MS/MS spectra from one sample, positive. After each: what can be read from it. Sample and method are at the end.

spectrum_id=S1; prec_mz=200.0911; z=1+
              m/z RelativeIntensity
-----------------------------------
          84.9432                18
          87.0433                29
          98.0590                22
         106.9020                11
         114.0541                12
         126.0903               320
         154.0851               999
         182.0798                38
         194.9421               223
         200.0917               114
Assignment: The ion is C9H14NO4+. Class: Carboxylic acids and derivatives. RT 101 s.
Assigned peaks: m/z 126.0903 C7H12NO+ loss of C2H2O3; m/z 154.0851 C8H12NO2+ loss of CH2O2; m/z 200.0917 C9H14NO4+ (precursor)

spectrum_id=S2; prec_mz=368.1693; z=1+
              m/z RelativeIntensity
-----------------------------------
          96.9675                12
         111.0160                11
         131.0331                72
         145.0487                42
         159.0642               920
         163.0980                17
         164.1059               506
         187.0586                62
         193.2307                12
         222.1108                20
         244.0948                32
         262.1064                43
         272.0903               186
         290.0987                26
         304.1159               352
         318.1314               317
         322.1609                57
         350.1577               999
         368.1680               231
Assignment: C18H26NO7+; most likely C18H25NO7 as [M+H]+. No structure assigned. RT 183 s.
Assigned peaks: m/z 131.0331 C5H7O4+; m/z 145.0487 C6H9O4+; m/z 159.0642 C7H11O4+; m/z 164.1059 C10H14NO+; m/z 187.0586 C8H11O5+; m/z 262.1064 C14H16NO4+; m/z 272.0903 C15H14NO4+ loss of C3H12O3; m/z 304.1159 C16H18NO5+ loss of C2H8O2; m/z 318.1314 C17H20NO5+ loss of CH6O2; m/z 350.1577 C18H24NO6+ loss of H2O; m/z 368.1680 C18H26NO7+ (precursor)

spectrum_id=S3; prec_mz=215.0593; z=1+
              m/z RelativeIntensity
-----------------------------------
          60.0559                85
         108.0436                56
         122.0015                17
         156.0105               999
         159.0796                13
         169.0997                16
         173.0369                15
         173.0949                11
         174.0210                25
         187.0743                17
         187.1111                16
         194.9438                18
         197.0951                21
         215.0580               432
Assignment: sulfaguanidine, C7H10N4O2S, [M+H]+, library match (level 2). SMILES NC(N)=NS(=O)(=O)c1ccc(N)cc1. (Benzene and substituted derivatives). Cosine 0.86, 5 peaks. RT 55 s.
Assigned peaks: m/z 108.0436 C6H6NO+; m/z 156.0105 C6H6NO2S+ (*S(=O)(=O)c1ccc(N)cc1); m/z 173.0369 C6H9N2O2S+ loss of CH2N2; m/z 215.0580 C7H11N4O2S+ (precursor)

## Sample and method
MS platform: LTQ Orbitrap Elite
Study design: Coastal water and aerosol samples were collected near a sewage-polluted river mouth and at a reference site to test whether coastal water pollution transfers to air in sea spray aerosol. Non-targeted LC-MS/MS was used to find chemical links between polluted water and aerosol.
Run type: pooled QC
Data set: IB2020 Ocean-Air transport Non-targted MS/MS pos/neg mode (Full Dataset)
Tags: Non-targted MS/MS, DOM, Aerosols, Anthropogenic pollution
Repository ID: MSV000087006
